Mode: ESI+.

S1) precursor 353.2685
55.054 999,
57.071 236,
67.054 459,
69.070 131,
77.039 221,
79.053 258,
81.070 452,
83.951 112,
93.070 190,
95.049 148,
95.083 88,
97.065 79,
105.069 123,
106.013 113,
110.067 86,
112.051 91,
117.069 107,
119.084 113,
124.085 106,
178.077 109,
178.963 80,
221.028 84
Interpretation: Composition C21H37O4+; not identified further. Estimated probability 0.96. RT 252 s.
Peaks:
- 55.054: C4H7+
- 67.054: C5H7+
- 69.070: C5H9+
- 77.039: C6H5+
- 79.053: C6H7+
- 81.070: C6H9+
- 93.070: C7H9+
- 95.049: C6H7O+
- 97.065: C6H9O+
- 105.069: C8H9+
- 117.069: C9H9+

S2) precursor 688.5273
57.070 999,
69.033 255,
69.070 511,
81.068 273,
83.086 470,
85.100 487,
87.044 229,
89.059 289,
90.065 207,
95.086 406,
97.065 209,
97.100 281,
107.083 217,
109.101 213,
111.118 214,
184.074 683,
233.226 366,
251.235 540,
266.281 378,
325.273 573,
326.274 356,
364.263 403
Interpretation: ether phosphatidylcholine; PC O-30:2; C38H74NO7P; [M+H]+. RT 308 s.
Peaks:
- 57.070: C4H9+
- 69.033: C4H5O+
- 69.070: C5H9+
- 83.086: C6H11+
- 85.100: C6H13+
- 87.044: C4H7O2+
- 95.086: C7H11+
- 97.065: C6H9O+
- 97.100: C7H13+
- 109.101: C8H13+
- 111.118: C8H15+
- 184.074: C5H15NO4P+
- 233.226: C17H29+
- 251.235: C17H31O+
- 325.273: C20H37O3+
- 364.263: C25H34NO+

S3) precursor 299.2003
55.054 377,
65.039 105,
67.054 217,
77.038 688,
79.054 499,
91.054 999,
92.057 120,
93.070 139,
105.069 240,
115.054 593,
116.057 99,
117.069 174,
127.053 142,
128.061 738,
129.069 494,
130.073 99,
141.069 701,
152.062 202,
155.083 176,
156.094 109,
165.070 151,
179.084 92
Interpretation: Composition C20H27O2+; not identified further. Estimated probability 1.00. RT 73 s.
Peaks:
- 55.054: C4H7+
- 65.039: C5H5+
- 67.054: C5H7+
- 77.038: C6H5+
- 79.054: C6H7+
- 91.054: C7H7+
- 93.070: C7H9+
- 105.069: C8H9+ (loss of C12H18O2)
- 115.054: C9H7+ (loss of C11H20O2)
- 127.053: C10H7+ (loss of C10H20O2)
- 128.061: C10H8+•
- 129.069: C10H9+ (loss of C10H18O2)
- 141.069: C11H9+ (loss of C9H18O2)
- 152.062: C12H8+•
- 156.094: C12H12+•

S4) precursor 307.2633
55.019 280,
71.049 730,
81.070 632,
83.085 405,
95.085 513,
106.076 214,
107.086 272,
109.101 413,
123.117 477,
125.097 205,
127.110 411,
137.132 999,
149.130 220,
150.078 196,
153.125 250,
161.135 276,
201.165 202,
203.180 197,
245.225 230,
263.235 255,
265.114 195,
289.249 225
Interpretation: Composition C20H35O2+; not identified further. Estimated probability 1.00. RT 361 s.
Peaks:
- 71.049: C4H7O+
- 81.070: C6H9+
- 83.085: C6H11+
- 95.085: C7H11+
- 107.086: C8H11+
- 109.101: C8H13+ (loss of C12H22O2)
- 123.117: C9H15+ (loss of C11H20O2)
- 125.097: C8H13O+ (loss of C12H22O)
- 137.132: C10H17+ (loss of C10H18O2)
- 203.180: C15H23+ (loss of C5H12O2)
- 245.225: C18H29+ (loss of C2H6O2)
- 263.235: C18H31O+ (loss of C2H4O)

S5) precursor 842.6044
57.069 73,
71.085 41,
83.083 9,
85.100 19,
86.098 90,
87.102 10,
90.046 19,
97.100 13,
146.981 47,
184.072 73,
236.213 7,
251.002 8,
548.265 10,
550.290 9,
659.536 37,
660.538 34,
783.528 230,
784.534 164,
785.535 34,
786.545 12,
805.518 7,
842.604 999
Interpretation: Ion C48H86NNaO7P+, likely [M+Na]+ of C48H86NO7P; structure open. Estimated probability 0.93. RT 586 s.
Peaks:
- 57.069: C4H9+
- 71.085: C5H11+
- 97.100: C7H13+
- 146.981: C2H5NaO4P+
- 783.528: C45H77NaO7P+ (loss of C3H9N)
- 784.534: C45H78NaO7P+•
- 786.545: C44H78NNaO7P+ (loss of C4H8)
- 842.604: C48H86NNaO7P+ (precursor)

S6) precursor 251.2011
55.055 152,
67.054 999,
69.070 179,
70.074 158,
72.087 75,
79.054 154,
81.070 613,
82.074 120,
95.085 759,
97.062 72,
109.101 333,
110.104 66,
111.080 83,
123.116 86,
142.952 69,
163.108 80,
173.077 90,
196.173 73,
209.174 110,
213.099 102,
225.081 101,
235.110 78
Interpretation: Composition C16H27O2+; not identified further. Estimated probability 1.00. RT 83 s.
Peaks:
- 67.054: C5H7+ (loss of C11H20O2)
- 69.070: C5H9+ (loss of C11H18O2)
- 79.054: C6H7+ (loss of C10H20O2)
- 81.070: C6H9+ (loss of C10H18O2)
- 95.085: C7H11+ (loss of C9H16O2)
- 109.101: C8H13+ (loss of C8H14O2)
- 111.080: C7H11O+ (loss of C9H16O)
- 123.116: C9H15+ (loss of C7H12O2)
Possible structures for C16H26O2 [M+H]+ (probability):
- 10% Sclareolide, CC1(C)CCCC2(C)C1CCC1(C)OC(=O)CC12
- 90% none of these

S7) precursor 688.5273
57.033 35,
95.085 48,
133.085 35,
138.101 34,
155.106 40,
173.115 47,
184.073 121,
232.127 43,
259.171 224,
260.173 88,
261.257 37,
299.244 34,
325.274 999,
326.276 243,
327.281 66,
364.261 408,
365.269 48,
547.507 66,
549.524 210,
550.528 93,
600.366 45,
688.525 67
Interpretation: Composition C38H75NO7P+; not identified further. Estimated probability 1.00. RT 347 s.
Peaks:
- 95.085: C7H11+
- 184.073: C5H15NO4P+
- 325.274: C20H37O3+
- 364.261: C18H39NO4P+
- 365.269: C22H37O4+
- 547.507: C36H67O3+ (loss of C2H8NO4P)
- 549.524: C36H69O3+ (loss of C2H6NO4P)
- 688.525: C38H75NO7P+ (precursor)

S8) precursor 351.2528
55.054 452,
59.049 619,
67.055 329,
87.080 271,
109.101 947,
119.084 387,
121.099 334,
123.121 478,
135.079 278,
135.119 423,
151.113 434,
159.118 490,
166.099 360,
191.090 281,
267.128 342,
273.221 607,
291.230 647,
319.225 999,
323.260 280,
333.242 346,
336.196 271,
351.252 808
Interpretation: Composition C21H35O4+; not identified further. Estimated probability 0.99. RT 265 s.
Peaks:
- 55.054: C4H7+
- 59.049: C3H7O+
- 67.055: C5H7+
- 87.080: C5H11O+
- 109.101: C8H13+
- 159.118: C12H15+ (loss of C9H20O4)
- 166.099: C10H14O2+•
- 273.221: C19H29O+ (loss of C2H6O3)
- 291.230: C19H31O2+ (loss of C2H4O2)
- 319.225: C20H31O3+ (loss of CH4O)
- 333.242: C21H33O3+ (loss of H2O)
- 351.252: C21H35O4+ (precursor)

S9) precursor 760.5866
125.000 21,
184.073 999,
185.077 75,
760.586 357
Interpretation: Ion C42H83NO8P+, likely [M+H]+ of C42H82NO8P; structure open. Estimated probability 0.94. RT 547 s.
Peaks:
- 184.073: C5H15NO4P+
- 760.586: C42H83NO8P+ (precursor)

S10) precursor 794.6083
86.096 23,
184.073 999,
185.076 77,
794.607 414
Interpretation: Ion C46H85NO7P+, likely [M+H]+ of C46H84NO7P; structure open. Estimated probability 0.96. RT 344 s.
Peaks:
- 184.073: C5H15NO4P+
- 794.607: C46H85NO7P+ (precursor)

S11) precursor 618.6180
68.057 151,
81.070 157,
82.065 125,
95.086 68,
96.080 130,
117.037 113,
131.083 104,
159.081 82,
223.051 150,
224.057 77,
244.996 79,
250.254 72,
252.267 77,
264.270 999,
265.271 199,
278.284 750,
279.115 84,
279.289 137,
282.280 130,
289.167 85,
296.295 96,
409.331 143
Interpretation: Fragments are those of a ceramide. Mass fits Cer 41:1;O2, C41H81NO3, as [M+H-H2O]+. RT 628 s.
Peaks:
- 81.070: C6H9+
- 82.065: C5H8N+
- 95.086: C7H11+
- 252.267: C17H34N+
- 264.270: C18H34N+
- 278.284: C19H36N+
- 282.280: C18H36NO+
- 296.295: C19H38NO+

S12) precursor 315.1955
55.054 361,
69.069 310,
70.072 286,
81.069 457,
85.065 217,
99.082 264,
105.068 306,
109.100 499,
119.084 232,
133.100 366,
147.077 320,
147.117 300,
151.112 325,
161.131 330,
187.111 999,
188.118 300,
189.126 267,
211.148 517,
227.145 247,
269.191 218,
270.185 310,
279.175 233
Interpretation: Composition C20H27O3+; not identified further. Estimated probability 0.99. RT 132 s.
Peaks:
- 55.054: C4H7+
- 69.069: C5H9+
- 81.069: C6H9+
- 85.065: C5H9O+
- 109.100: C8H13+
- 133.100: C10H13+ (loss of C10H14O3)
- 147.117: C11H15+ (loss of C9H12O3)
- 151.112: C10H15O+ (loss of C10H12O2)
- 161.131: C12H17+ (loss of C8H10O3)
- 187.111: C13H15O+ (loss of C7H12O2)
- 189.126: C13H17O+ (loss of C7H10O2)
- 211.148: C16H19+ (loss of C4H8O3)
- 269.191: C19H25O+ (loss of CH2O2)
- 279.175: C20H23O+ (loss of 2 H2O)

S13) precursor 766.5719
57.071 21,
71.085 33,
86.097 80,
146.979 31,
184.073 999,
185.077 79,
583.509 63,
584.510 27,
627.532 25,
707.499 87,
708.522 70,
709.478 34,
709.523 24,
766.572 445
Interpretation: Composition C44H81NO7P+; not identified further. Estimated probability 1.00. RT 353 s.
Peaks:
- 86.097: C5H12N+
- 184.073: C5H15NO4P+
- 583.509: C39H67O3+ (loss of C5H14NO4P)
- 707.499: C41H72O7P+ (loss of C3H9N)
- 766.572: C44H81NO7P+ (precursor)

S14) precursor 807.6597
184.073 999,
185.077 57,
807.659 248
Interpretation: Composition C44H92N2O8P+; not identified further. Estimated probability 1.00. RT 500 s.
Peaks:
- 184.073: C5H15NO4P+
- 807.659: C44H92N2O8P+ (precursor)

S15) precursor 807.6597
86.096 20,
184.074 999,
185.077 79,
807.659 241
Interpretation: Composition C44H92N2O8P+; not identified further. Class: Glycerophospholipids. Estimated probability 1.00. RT 565 s.
Peaks:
- 184.074: C5H15NO4P+
- 807.659: C44H92N2O8P+ (precursor)

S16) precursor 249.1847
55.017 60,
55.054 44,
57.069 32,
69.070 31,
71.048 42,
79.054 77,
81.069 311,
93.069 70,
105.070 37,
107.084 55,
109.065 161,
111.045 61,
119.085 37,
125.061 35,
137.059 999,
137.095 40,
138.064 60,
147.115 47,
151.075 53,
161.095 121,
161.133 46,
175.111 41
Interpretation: Composition C16H25O2+; not identified further. Estimated probability 0.99. RT 100 s.
Peaks:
- 55.017: C3H3O+ (loss of C13H22O)
- 55.054: C4H7+ (loss of C12H18O2)
- 71.048: C4H7O+ (loss of C12H18O)
- 79.054: C6H7+ (loss of C10H18O2)
- 81.069: C6H9+ (loss of C10H16O2)
- 109.065: C7H9O+ (loss of C9H16O)
- 137.059: C8H9O2+ (loss of C8H16)
- 137.095: C9H13O+ (loss of C7H12O)
- 151.075: C9H11O2+ (loss of C7H14)
- 161.133: C12H17+ (loss of C4H8O2)
- 175.111: C12H15O+ (loss of C4H10O)

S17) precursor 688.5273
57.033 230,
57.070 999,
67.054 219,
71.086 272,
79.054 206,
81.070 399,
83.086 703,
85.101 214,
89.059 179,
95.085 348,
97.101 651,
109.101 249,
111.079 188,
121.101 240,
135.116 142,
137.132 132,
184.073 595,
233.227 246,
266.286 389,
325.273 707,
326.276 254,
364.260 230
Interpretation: [M+H]+ of PC O-30:2, C38H74NO7P (rule-based lipid annotation). Sum composition; the individual chains are not resolved. RT 397 s.
Peaks:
- 57.033: C3H5O+
- 57.070: C4H9+
- 67.054: C5H7+
- 71.086: C5H11+
- 79.054: C6H7+
- 81.070: C6H9+
- 83.086: C6H11+
- 85.101: C6H13+
- 95.085: C7H11+
- 97.101: C7H13+
- 109.101: C8H13+
- 111.079: C7H11O+
- 121.101: C9H13+
- 135.116: C10H15+
- 137.132: C10H17+
- 184.073: C5H15NO4P+
- 233.227: C17H29+
- 325.273: C20H37O3+
- 364.260: C18H39NO4P+

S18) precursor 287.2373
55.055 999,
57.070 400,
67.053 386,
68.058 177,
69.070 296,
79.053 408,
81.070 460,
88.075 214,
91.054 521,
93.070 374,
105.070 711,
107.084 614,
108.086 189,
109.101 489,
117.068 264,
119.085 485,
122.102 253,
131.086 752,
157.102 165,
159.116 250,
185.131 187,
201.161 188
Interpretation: Composition C20H31O+; not identified further. Estimated probability 1.00. RT 286 s.
Peaks:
- 55.055: C4H7+
- 57.070: C4H9+
- 69.070: C5H9+
- 79.053: C6H7+
- 81.070: C6H9+
- 91.054: C7H7+ (loss of C13H24O)
- 93.070: C7H9+ (loss of C13H22O)
- 105.070: C8H9+ (loss of C12H22O)
- 109.101: C8H13+ (loss of C12H18O)
- 119.085: C9H11+ (loss of C11H20O)
- 131.086: C10H11+ (loss of C10H20O)
- 157.102: C12H13+ (loss of C8H18O)
- 159.116: C12H15+ (loss of C8H16O)

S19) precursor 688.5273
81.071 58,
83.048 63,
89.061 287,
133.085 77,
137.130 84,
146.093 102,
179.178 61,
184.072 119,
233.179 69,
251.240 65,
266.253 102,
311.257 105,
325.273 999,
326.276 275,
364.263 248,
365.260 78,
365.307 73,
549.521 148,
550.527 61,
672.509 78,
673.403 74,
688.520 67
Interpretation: Composition C38H75NO7P+; not identified further. Estimated probability 0.98. RT 257 s.
Peaks:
- 83.048: C5H7O+
- 311.257: C19H35O3+
- 325.273: C20H37O3+
- 364.263: C25H34NO+
- 549.521: C36H69O3+ (loss of C2H6NO4P)
- 688.520: C38H75NO7P+ (precursor)

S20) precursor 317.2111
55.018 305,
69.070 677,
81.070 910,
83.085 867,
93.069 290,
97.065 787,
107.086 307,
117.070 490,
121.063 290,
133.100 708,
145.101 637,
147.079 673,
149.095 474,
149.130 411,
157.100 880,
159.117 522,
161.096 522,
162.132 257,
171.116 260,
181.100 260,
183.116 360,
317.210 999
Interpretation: Composition C20H29O3+; not identified further. Estimated probability 1.00. RT 64 s.
Peaks:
- 55.018: C3H3O+
- 69.070: C5H9+
- 81.070: C6H9+
- 83.085: C6H11+
- 97.065: C6H9O+
- 107.086: C8H11+
- 117.070: C9H9+
- 133.100: C10H13+ (loss of C10H16O3)
- 145.101: C11H13+ (loss of C9H16O3)
- 149.095: C10H13O+ (loss of C10H16O2)
- 159.117: C12H15+ (loss of C8H14O3)
- 161.096: C11H13O+ (loss of C9H16O2)
- 171.116: C13H15+ (loss of C7H14O3)
- 183.116: C14H15+ (loss of C6H14O3)
- 317.210: C20H29O3+ (precursor)

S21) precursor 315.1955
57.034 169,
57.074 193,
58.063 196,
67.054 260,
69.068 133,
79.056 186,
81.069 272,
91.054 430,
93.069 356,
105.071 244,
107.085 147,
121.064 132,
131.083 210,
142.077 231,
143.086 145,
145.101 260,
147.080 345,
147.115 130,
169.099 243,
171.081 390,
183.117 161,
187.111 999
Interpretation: Composition C20H27O3+; not identified further. Estimated probability 0.99. RT 204 s.
Peaks:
- 57.034: C3H5O+
- 67.054: C5H7+
- 81.069: C6H9+
- 91.054: C7H7+
- 93.069: C7H9+
- 107.085: C8H11+
- 121.064: C8H9O+ (loss of C12H18O2)
- 142.077: C11H10+•
- 145.101: C11H13+ (loss of C9H14O3)
- 147.080: C10H11O+ (loss of C10H16O2)
- 171.081: C12H11O+ (loss of C8H16O2)
- 183.117: C14H15+ (loss of C6H12O3)
- 187.111: C13H15O+ (loss of C7H12O2)

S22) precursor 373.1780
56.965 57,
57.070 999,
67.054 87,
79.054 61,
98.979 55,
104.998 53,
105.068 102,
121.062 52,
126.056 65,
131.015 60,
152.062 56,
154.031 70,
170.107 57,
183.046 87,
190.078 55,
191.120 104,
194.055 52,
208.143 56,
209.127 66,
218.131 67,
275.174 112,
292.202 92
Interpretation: Composition C20H30KO4+; not identified further. Another ion of the same compound would help confirm this. Estimated probability 0.90. RT 73 s.
Peaks:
- 57.070: C4H9+
- 67.054: C5H7+
- 79.054: C6H7+
- 191.120: C11H20K+ (loss of C9H10O4)

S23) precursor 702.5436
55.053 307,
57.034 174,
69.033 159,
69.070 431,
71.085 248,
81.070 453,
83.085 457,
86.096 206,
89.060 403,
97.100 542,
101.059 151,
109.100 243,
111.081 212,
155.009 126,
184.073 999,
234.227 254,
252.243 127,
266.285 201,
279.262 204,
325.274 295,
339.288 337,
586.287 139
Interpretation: Tentative composition C39H77NO7P+. Estimated probability 0.74. RT 274 s.
Peaks:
- 55.053: C4H7+
- 57.034: C3H5O+
- 69.033: C4H5O+
- 69.070: C5H9+
- 71.085: C5H11+
- 81.070: C6H9+
- 83.085: C6H11+
- 97.100: C7H13+
- 101.059: C5H9O2+
- 111.081: C7H11O+
- 184.073: C5H15NO4P+
- 266.285: C18H36N+
- 325.274: C20H37O3+
- 339.288: C21H39O3+

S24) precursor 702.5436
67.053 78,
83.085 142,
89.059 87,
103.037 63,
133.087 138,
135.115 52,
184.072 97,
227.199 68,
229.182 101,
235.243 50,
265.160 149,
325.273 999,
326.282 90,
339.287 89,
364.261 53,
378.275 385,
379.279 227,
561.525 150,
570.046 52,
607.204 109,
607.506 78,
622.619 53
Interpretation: Composition C39H77NO7P+; not identified further. Estimated probability 0.96. RT 245 s.
Peaks:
- 83.085: C6H11+
- 227.199: C14H27O2+
- 229.182: C16H23N+•
- 235.243: C17H31+
- 325.273: C20H37O3+
- 378.275: C19H41NO4P+
- 561.525: C37H69O3+ (loss of C2H8NO4P)
- 607.506: C34H72O6P+ (loss of C5H5NO)

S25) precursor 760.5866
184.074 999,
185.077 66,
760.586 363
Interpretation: Ion C42H83NO8P+, likely [M+H]+ of C42H82NO8P; structure open. Estimated probability 0.94. RT 478 s.
Peaks:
- 184.074: C5H15NO4P+
- 760.586: C42H83NO8P+ (precursor)

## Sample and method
Organism: Tunicata
MS platform: 6545 Q-TOF LC/MS
Preparation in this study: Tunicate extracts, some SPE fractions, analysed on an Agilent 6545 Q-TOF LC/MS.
Material: tunicate
Method: Agilent 6545 Q-TOF LC/MS
Project: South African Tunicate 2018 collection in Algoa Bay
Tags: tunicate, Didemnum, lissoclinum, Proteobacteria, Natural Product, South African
